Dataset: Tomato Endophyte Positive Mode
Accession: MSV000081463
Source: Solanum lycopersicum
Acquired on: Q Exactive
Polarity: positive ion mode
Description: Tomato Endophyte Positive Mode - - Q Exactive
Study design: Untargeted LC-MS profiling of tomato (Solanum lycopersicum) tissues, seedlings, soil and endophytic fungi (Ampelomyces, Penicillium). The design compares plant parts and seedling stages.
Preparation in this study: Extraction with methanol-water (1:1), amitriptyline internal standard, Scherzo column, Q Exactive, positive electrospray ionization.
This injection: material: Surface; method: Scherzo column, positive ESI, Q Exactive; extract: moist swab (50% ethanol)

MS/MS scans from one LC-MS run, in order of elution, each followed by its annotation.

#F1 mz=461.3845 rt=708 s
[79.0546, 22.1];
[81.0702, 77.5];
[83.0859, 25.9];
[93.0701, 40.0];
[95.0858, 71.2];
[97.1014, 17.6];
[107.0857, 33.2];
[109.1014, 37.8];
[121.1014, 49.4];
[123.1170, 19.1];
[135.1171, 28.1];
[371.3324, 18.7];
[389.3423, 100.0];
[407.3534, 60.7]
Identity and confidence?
Ion C26H53O6+, likely [M+H]+ of C26H52O6; structure open.
Assigned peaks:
79.0546: C6H7+
81.0702: C6H9+
83.0859: C6H11+
93.0701: C7H9+
95.0858: C7H11+
97.1014: C7H13+
107.0857: C8H11+
109.1014: C8H13+
121.1014: C9H13+
123.1170: C9H15+
135.1171: C10H15+
371.3324: C26H43O+ (loss of H10O5)
389.3423: C26H45O2+ (loss of H8O4)
407.3534: C26H47O3+ (loss of 3 H2O)
Structure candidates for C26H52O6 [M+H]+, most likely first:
2,16,17,21-tetrahydroxyhexacosanoic acid, CCCCCC(O)CCCC(O)C(O)CCCCCCCCCCCCCC(O)C(=O)O (11%)
[1,2,2,3,3-pentakis(hydroxymethyl)cycloicosyl]methanol, OCC1(CO)CCCCCCCCCCCCCCCCCC(CO)(CO)C1(CO)CO (3%)
other (86%)

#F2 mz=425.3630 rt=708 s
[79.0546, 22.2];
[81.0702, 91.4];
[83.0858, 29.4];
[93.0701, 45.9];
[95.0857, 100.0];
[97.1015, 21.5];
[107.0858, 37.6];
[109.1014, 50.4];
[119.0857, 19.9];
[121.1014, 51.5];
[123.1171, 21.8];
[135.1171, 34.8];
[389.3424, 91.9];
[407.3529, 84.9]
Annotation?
Ion formula C26H49O4+; adduct and structure open. Likely class: Fatty Acyls.
Assigned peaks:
79.0546: C6H7+
81.0702: C6H9+
83.0858: C6H11+
93.0701: C7H9+
95.0857: C7H11+
97.1015: C7H13+
107.0858: C8H11+
109.1014: C8H13+
119.0857: C9H11+
121.1014: C9H13+
123.1171: C9H15+
135.1171: C10H15+
389.3424: C26H45O2+ (loss of 2 H2O)
407.3529: C26H47O3+ (loss of H2O)

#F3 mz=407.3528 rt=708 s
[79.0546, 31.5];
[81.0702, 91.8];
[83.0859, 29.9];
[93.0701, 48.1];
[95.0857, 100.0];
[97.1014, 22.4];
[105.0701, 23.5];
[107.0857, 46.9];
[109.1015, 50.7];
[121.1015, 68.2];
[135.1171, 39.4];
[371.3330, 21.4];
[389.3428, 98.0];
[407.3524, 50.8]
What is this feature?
Ion formula C26H47O3+; adduct and structure open.
Assigned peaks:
79.0546: C6H7+
81.0702: C6H9+
83.0859: C6H11+
93.0701: C7H9+
95.0857: C7H11+
97.1014: C7H13+
105.0701: C8H9+
107.0857: C8H11+
109.1015: C8H13+
121.1015: C9H13+
135.1171: C10H15+
371.3330: C26H43O+ (loss of 2 H2O)
389.3428: C26H45O2+ (loss of H2O)
407.3524: C26H47O3+ (precursor)

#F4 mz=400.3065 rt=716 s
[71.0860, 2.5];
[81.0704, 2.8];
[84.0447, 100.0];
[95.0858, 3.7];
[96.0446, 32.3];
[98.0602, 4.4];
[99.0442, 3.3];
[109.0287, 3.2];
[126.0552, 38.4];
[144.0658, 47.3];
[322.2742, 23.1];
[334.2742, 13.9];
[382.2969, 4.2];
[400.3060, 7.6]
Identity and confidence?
Ion formula C22H42NO5+; adduct and structure open.
Assigned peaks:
84.0447: C4H6NO+
96.0446: C5H6NO+
98.0602: C5H8NO+
126.0552: C6H8NO2+
144.0658: C6H10NO3+
322.2742: C20H36NO2+ (loss of C2H6O3)
334.2742: C21H36NO2+ (loss of CH6O3)
382.2969: C22H40NO4+ (loss of H2O)
400.3060: C22H42NO5+ (precursor)

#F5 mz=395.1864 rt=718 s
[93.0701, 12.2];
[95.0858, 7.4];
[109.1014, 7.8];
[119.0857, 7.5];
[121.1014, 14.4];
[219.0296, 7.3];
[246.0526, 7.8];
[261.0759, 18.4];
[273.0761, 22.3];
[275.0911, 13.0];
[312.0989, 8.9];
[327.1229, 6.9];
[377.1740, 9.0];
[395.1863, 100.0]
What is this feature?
The ion is best explained as C24H27O5+.
Assigned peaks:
93.0701: C7H9+
95.0858: C7H11+
109.1014: C8H13+
119.0857: C9H11+
121.1014: C9H13+
219.0296: C11H7O5+ (loss of C13H20)
246.0526: C13H10O5+•
261.0759: C14H13O5+ (loss of C10H14)
273.0761: C15H13O5+ (loss of C9H14)
275.0911: C15H15O5+ (loss of C9H12)
312.0989: C18H16O5+•
327.1229: C19H19O5+ (loss of C5H8)
377.1740: C24H25O4+ (loss of H2O)
395.1863: C24H27O5+ (precursor)

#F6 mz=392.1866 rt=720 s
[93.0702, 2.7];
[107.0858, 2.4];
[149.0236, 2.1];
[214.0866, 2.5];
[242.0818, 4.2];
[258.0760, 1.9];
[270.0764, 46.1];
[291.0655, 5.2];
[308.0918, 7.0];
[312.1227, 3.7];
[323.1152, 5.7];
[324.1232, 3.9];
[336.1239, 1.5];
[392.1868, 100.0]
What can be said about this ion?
Ion C24H26NO4+, likely [M+H]+ of C24H25NO4; structure open.
Assigned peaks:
93.0702: C7H9+
107.0858: C8H11+
149.0236: C8H5O3+
214.0866: C13H12NO2+ (loss of C11H14O2)
242.0818: C14H12NO3+ (loss of C10H14O)
258.0760: C14H12NO4+ (loss of C10H14)
270.0764: C15H12NO4+ (loss of C9H14)
291.0655: C18H11O4+ (loss of C6H15N)
308.0918: C18H14NO4+ (loss of C6H12)
312.1227: C18H18NO4+ (loss of C6H8)
323.1152: C19H17NO4+•
324.1232: C19H18NO4+ (loss of C5H8)
392.1868: C24H26NO4+ (precursor)
Structure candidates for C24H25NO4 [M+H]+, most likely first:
CC(C)=CCCC1(C)C=Cc2c(cc3c(c2O)c(=O)c2cccc(O)c2n3C)O1 (11%)
C=C(C)C1CCC2(C)CC1c1c(cc3c(c1O)c(=O)c1cccc(O)c1n3C)O2 (8%)
other (81%)

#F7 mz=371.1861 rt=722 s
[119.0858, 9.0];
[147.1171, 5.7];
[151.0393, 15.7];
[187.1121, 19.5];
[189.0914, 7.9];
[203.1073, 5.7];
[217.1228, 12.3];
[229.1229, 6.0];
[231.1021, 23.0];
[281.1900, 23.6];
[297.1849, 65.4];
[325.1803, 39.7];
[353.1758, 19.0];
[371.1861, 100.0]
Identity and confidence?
Tentative composition C22H27O5+.
Assigned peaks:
119.0858: C9H11+
147.1171: C11H15+
151.0393: C8H7O3+
187.1121: C13H15O+ (loss of C9H12O4)
189.0914: C12H13O2+ (loss of C10H14O3)
203.1073: C13H15O2+ (loss of C9H12O3)
217.1228: C14H17O2+ (loss of C8H10O3)
229.1229: C15H17O2+ (loss of C7H10O3)
231.1021: C14H15O3+ (loss of C8H12O2)
281.1900: C20H25O+ (loss of C2H2O4)
297.1849: C20H25O2+ (loss of C2H2O3)
325.1803: C21H25O3+ (loss of CH2O2)
353.1758: C22H25O4+ (loss of H2O)
371.1861: C22H27O5+ (precursor)

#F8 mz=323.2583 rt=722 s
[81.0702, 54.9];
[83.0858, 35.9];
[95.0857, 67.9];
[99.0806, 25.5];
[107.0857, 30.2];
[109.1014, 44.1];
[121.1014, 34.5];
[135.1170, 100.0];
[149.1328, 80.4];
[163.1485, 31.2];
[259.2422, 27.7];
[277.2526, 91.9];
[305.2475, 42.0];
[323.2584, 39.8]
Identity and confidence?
Ion C20H35O3+, likely [M+H]+ of C20H34O3; structure open. Likely class: Prenol lipids.
Assigned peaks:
81.0702: C6H9+
83.0858: C6H11+
95.0857: C7H11+
99.0806: C6H11O+
107.0857: C8H11+
109.1014: C8H13+
121.1014: C9H13+
135.1170: C10H15+ (loss of C10H20O3)
149.1328: C11H17+ (loss of C9H18O3)
163.1485: C12H19+ (loss of C8H16O3)
259.2422: C19H31+ (loss of CH2O2 + H2O)
277.2526: C19H33O+ (loss of CH2O2)
305.2475: C20H33O2+ (loss of H2O)
323.2584: C20H35O3+ (precursor)
Structure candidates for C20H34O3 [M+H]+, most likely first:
Imbricatolic Acid, C=C1CCC2C(C)(C(=O)O)CCCC2(C)C1CCC(C)CCO (13%)
other (87%)

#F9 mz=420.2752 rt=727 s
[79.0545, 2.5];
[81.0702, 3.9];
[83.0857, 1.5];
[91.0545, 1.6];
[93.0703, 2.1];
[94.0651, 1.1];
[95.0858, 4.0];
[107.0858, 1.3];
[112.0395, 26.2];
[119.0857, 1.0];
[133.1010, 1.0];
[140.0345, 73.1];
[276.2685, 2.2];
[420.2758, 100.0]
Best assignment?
Ion formula C24H38NO5+; adduct and structure open.
Assigned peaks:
81.0702: C6H9+
95.0858: C7H11+
112.0395: C5H6NO2+
140.0345: C6H6NO3+
420.2758: C24H38NO5+ (precursor)

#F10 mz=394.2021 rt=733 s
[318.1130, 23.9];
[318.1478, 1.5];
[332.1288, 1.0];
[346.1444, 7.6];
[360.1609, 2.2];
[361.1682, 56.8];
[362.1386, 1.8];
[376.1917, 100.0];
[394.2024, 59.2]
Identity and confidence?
Precursor ion composition C24H28NO4+; no structure assigned.
Assigned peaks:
346.1444: C22H20NO3+ (loss of C2H8O)
361.1682: C23H23NO3+•
376.1917: C24H26NO3+ (loss of H2O)
394.2024: C24H28NO4+ (precursor)

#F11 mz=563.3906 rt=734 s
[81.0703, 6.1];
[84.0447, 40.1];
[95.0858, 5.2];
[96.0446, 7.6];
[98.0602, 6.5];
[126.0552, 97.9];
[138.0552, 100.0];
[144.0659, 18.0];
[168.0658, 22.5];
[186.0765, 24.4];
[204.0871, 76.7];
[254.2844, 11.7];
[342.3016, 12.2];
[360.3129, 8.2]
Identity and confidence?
Ion C28H55N2O9+, likely [M+H]+ of C28H54N2O9; structure open. Likely class: Organooxygen compounds.
Assigned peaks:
81.0703: C6H9+
84.0447: C4H6NO+
95.0858: C7H11+
96.0446: C5H6NO+
98.0602: C5H8NO+
126.0552: C6H8NO2+
138.0552: C7H8NO2+
144.0659: C6H10NO3+
168.0658: C8H10NO3+
186.0765: C8H12NO4+
204.0871: C8H14NO5+
254.2844: C17H36N+
342.3016: C20H40NO3+
360.3129: C20H42NO4+

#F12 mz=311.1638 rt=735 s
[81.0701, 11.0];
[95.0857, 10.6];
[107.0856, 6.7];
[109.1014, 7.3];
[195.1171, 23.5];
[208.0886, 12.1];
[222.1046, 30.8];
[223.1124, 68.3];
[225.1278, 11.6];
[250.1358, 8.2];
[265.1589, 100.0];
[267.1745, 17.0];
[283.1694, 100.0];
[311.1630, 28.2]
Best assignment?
Ion formula C20H23O3+; adduct and structure open.
Assigned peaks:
81.0701: C6H9+
95.0857: C7H11+
107.0856: C8H11+
109.1014: C8H13+
195.1171: C15H15+ (loss of C5H8O3)
208.0886: C15H12O+•
222.1046: C16H14O+•
223.1124: C16H15O+ (loss of C4H8O2)
225.1278: C16H17O+ (loss of C4H6O2)
265.1589: C19H21O+ (loss of CH2O2)
267.1745: C19H23O+ (loss of CO2)
283.1694: C19H23O2+ (loss of CO)
311.1630: C20H23O3+ (precursor)
